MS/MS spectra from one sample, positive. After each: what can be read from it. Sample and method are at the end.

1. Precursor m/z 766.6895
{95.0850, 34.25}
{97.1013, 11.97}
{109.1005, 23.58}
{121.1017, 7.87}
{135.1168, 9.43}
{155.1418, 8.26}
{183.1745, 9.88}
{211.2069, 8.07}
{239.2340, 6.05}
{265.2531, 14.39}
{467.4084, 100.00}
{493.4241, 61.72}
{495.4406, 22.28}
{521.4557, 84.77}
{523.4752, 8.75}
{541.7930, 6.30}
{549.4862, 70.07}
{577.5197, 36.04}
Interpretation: triacylglycerol; TG 44:1; C47H88O6; [M+NH4]+. Sum composition; the individual chains are not resolved. tR 1584 s.
Fragment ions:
- 577.5197 C37H69O4+
- 549.4862 C35H65O4+
- 521.4557 C33H61O4+
- 495.4406 C31H59O4+
- 493.4241 C31H57O4+
- 467.4084 C29H55O4+
- 265.2531 C18H33O+
- 183.1745 C12H23O+
- 135.1168 C10H15+
- 121.1017 C9H13+
- 109.1005 C8H13+
- 97.1013 C7H13+
- 95.0850 C7H11+

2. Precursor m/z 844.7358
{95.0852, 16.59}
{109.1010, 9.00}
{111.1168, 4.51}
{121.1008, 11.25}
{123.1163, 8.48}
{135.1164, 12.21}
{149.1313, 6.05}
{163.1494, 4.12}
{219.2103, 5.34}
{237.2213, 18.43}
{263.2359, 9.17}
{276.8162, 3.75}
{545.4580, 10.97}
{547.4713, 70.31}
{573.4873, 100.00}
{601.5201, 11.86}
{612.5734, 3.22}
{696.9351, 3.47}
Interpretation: triacylglycerol; TG 50:4; C53H94O6; [M+NH4]+. tR 1590 s.
Fragment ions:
- 601.5201 C39H69O4+
- 573.4873 C37H65O4+
- 547.4713 C35H63O4+
- 545.4580 C35H61O4+
- 263.2359 C18H31O+
- 237.2213 C16H29O+
- 219.2103 C16H27+
- 135.1164 C10H15+
- 123.1163 C9H15+
- 121.1008 C9H13+
- 111.1168 C8H15+
- 109.1010 C8H13+
- 95.0852 C7H11+

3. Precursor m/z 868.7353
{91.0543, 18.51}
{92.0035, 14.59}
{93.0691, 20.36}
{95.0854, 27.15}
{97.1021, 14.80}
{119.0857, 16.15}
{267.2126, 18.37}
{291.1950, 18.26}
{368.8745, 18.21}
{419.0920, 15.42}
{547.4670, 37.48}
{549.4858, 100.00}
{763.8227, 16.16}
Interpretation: Best ion formula, uncertain: C55H98NO6+. tR 1593 s.
Fragment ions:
- 549.4858 C35H65O4+
- 291.1950 C18H27O3+
- 119.0857 C9H11+
- 97.1021 C7H13+
- 95.0854 C7H11+
- 93.0691 C7H9+
- 91.0543 C7H7+

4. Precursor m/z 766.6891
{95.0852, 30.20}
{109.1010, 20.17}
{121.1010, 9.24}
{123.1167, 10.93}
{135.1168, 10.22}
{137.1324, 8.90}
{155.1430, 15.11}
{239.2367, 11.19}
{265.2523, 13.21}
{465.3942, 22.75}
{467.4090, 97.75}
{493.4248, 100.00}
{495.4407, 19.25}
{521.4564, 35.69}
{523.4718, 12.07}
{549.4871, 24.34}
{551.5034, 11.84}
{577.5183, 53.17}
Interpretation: triacylglycerol; TG 44:1; C47H88O6; [M+NH4]+. Only the total of carbons and double bonds is known. tR 1593 s.
Fragment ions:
- 577.5183 C37H69O4+
- 551.5034 C35H67O4+
- 549.4871 C35H65O4+
- 523.4718 C33H63O4+
- 521.4564 C33H61O4+
- 495.4407 C31H59O4+
- 493.4248 C31H57O4+
- 467.4090 C29H55O4+
- 465.3942 C29H53O4+
- 265.2523 C18H33O+
- 239.2367 C16H31O+
- 155.1430 C10H19O+
- 137.1324 C10H17+
- 135.1168 C10H15+
- 123.1167 C9H15+
- 121.1010 C9H13+
- 109.1010 C8H13+
- 95.0852 C7H11+

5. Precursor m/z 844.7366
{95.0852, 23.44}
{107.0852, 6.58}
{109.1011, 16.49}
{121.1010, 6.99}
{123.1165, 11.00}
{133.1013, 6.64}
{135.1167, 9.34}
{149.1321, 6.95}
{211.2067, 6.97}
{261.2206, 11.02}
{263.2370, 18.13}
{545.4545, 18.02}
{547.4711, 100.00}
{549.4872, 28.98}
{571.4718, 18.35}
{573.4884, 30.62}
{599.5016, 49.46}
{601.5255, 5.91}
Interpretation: [M+NH4]+ of TG 50:4, C53H94O6 (rule-based lipid annotation). Only the total of carbons and double bonds is known. tR 1598 s.
Fragment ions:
- 599.5016 C39H67O4+
- 573.4884 C37H65O4+
- 571.4718 C37H63O4+
- 549.4872 C35H65O4+
- 547.4711 C35H63O4+
- 545.4545 C35H61O4+
- 263.2370 C18H31O+
- 261.2206 C18H29O+
- 149.1321 C11H17+
- 135.1167 C10H15+
- 133.1013 C10H13+
- 123.1165 C9H15+
- 121.1010 C9H13+
- 109.1011 C8H13+
- 107.0852 C8H11+
- 95.0852 C7H11+

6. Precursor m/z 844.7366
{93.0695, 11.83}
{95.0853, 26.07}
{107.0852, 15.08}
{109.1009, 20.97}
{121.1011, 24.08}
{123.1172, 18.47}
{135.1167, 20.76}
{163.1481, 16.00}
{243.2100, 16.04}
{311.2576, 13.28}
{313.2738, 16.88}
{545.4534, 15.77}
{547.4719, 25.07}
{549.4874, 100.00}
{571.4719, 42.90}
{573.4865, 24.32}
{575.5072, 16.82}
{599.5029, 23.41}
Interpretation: Lipid: TG 50:4 (C53H94O6, [M+NH4]+). tR 1607 s.
Fragment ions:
- 599.5029 C39H67O4+
- 573.4865 C37H65O4+
- 571.4719 C37H63O4+
- 549.4874 C35H65O4+
- 547.4719 C35H63O4+
- 313.2738 C19H37O3+
- 311.2576 C19H35O3+
- 243.2100 C18H27+
- 163.1481 C12H19+
- 135.1167 C10H15+
- 123.1172 C9H15+
- 121.1011 C9H13+
- 109.1009 C8H13+
- 107.0852 C8H11+
- 95.0853 C7H11+
- 93.0695 C7H9+

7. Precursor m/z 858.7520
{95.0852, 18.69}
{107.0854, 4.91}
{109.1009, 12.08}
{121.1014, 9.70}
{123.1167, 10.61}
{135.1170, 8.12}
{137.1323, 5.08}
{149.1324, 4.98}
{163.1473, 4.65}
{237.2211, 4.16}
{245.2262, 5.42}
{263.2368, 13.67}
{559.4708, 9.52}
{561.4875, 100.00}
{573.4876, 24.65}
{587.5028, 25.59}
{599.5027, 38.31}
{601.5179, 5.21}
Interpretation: Lipid: TG 51:4 (C54H96O6, [M+NH4]+). tR 1609 s.
Fragment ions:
- 601.5179 C39H69O4+
- 599.5027 C39H67O4+
- 587.5028 C38H67O4+
- 573.4876 C37H65O4+
- 561.4875 C36H65O4+
- 559.4708 C36H63O4+
- 263.2368 C18H31O+
- 245.2262 C18H29+
- 237.2211 C16H29O+
- 163.1473 C12H19+
- 149.1324 C11H17+
- 137.1323 C10H17+
- 135.1170 C10H15+
- 123.1167 C9H15+
- 121.1014 C9H13+
- 109.1009 C8H13+
- 107.0854 C8H11+
- 95.0852 C7H11+

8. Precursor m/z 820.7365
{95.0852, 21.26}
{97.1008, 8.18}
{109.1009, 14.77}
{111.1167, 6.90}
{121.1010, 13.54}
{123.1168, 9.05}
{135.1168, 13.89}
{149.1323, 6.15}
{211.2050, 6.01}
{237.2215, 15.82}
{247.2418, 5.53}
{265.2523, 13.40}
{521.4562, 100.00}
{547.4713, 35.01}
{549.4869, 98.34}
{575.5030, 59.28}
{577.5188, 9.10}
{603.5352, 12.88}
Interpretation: Lipid: TG 48:2 (C51H94O6, [M+NH4]+). Only the total of carbons and double bonds is known. tR 1616 s.
Fragment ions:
- 603.5352 C39H71O4+
- 577.5188 C37H69O4+
- 575.5030 C37H67O4+
- 549.4869 C35H65O4+
- 547.4713 C35H63O4+
- 521.4562 C33H61O4+
- 265.2523 C18H33O+
- 247.2418 C18H31+
- 237.2215 C16H29O+
- 211.2050 C14H27O+
- 149.1323 C11H17+
- 135.1168 C10H15+
- 123.1168 C9H15+
- 121.1010 C9H13+
- 111.1167 C8H15+
- 109.1009 C8H13+
- 97.1008 C7H13+
- 95.0852 C7H11+

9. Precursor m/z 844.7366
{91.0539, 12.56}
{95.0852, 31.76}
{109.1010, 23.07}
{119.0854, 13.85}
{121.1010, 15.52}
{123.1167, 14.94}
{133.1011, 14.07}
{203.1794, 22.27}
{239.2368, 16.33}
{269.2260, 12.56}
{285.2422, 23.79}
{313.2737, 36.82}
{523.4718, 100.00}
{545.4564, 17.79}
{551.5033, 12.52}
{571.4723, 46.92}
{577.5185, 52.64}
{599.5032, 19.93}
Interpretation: Lipid: TG 50:4 (C53H94O6, [M+NH4]+). Only the total of carbons and double bonds is known. tR 1617 s.
Fragment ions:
- 599.5032 C39H67O4+
- 577.5185 C37H69O4+
- 571.4723 C37H63O4+
- 551.5033 C35H67O4+
- 545.4564 C35H61O4+
- 523.4718 C33H63O4+
- 313.2737 C19H37O3+
- 285.2422 C17H33O3+
- 269.2260 C20H29+
- 239.2368 C16H31O+
- 203.1794 C15H23+
- 133.1011 C10H13+
- 123.1167 C9H15+
- 121.1010 C9H13+
- 119.0854 C9H11+
- 109.1010 C8H13+
- 95.0852 C7H11+
- 91.0539 C7H7+

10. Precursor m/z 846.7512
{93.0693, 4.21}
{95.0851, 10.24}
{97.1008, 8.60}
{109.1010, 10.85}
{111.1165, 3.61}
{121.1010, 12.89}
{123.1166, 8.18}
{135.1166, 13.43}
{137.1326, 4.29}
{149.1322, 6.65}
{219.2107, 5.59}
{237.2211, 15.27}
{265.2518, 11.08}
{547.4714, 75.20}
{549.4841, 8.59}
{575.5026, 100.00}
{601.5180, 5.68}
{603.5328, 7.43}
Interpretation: [M+NH4]+ of TG 50:3, C53H96O6 (rule-based lipid annotation). tR 1618 s.
Fragment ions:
- 603.5328 C39H71O4+
- 601.5180 C39H69O4+
- 575.5026 C37H67O4+
- 547.4714 C35H63O4+
- 265.2518 C18H33O+
- 237.2211 C16H29O+
- 219.2107 C16H27+
- 149.1322 C11H17+
- 137.1326 C10H17+
- 135.1166 C10H15+
- 123.1166 C9H15+
- 121.1010 C9H13+
- 109.1010 C8H13+
- 97.1008 C7H13+
- 95.0851 C7H11+
- 93.0693 C7H9+

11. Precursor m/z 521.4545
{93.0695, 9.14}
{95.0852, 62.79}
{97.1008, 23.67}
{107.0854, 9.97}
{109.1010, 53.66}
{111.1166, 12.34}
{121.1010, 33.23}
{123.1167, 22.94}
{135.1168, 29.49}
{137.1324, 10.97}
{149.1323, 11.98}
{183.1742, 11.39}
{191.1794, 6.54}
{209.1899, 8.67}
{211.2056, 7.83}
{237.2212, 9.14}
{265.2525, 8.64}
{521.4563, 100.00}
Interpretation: Composition C33H61O4+; not identified further. Class: Glycerolipids. (p = 1.00). tR 1621 s.
Fragment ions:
- 521.4563 C33H61O4+ (precursor)
- 265.2525 C18H33O+
- 237.2212 C16H29O+
- 211.2056 C14H27O+
- 209.1899 C14H25O+
- 191.1794 C14H23+
- 183.1742 C12H23O+
- 149.1323 C11H17+
- 137.1324 C10H17+
- 135.1168 C10H15+
- 123.1167 C9H15+
- 121.1010 C9H13+
- 111.1166 C8H15+
- 109.1010 C8H13+
- 107.0854 C8H11+
- 97.1008 C7H13+
- 95.0852 C7H11+
- 93.0695 C7H9+

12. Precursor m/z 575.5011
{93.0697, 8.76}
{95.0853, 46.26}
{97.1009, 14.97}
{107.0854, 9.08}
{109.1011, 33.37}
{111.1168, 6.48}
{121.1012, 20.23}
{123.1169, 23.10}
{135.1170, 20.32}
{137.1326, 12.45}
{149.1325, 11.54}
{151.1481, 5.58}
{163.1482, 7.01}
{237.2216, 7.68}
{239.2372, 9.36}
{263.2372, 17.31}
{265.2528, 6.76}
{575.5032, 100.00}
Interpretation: Composition C37H67O4+; not identified further. Class: Glycerolipids. (p = 0.99). tR 1625 s.
Fragment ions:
- 575.5032 C37H67O4+ (precursor)
- 265.2528 C18H33O+
- 263.2372 C18H31O+
- 239.2372 C16H31O+
- 237.2216 C16H29O+
- 163.1482 C12H19+
- 151.1481 C11H19+
- 149.1325 C11H17+
- 137.1326 C10H17+
- 135.1170 C10H15+
- 123.1169 C9H15+
- 121.1012 C9H13+
- 111.1168 C8H15+
- 109.1011 C8H13+
- 107.0854 C8H11+
- 97.1009 C7H13+
- 95.0853 C7H11+
- 93.0697 C7H9+

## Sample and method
Sample origin: Homo sapiens
Study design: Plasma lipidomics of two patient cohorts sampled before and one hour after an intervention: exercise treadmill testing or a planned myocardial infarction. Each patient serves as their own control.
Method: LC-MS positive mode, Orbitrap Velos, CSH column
Extract: modified Folch chloroform/methanol
Material: plasma
Data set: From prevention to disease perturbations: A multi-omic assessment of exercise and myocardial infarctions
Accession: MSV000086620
